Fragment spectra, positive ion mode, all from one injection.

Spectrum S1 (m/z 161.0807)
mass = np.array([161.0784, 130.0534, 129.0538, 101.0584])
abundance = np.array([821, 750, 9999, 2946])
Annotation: Ion C7H13O4+, likely [M+H]+ of C7H12O4; structure open. RT 2.8 min.
Possible structures for C7H12O4 [M+H]+ (probability): Dimethyl glutarate, COC(=O)CCCC(=O)OC: 10%; dimethyl 2-methylbutanedioate, COC(=O)CC(C)C(=O)OC: 5%; Methyl hexanedioate, COC(=O)CCCCC(=O)O: 5%; not listed: 80%

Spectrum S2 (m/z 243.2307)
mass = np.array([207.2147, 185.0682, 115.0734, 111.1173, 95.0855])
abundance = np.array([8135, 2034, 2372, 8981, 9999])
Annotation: Composition C15H31O2+; not identified further. RT 4.8 min.

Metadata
Mass spectrometer: maXis
Run type: blank
Dataset: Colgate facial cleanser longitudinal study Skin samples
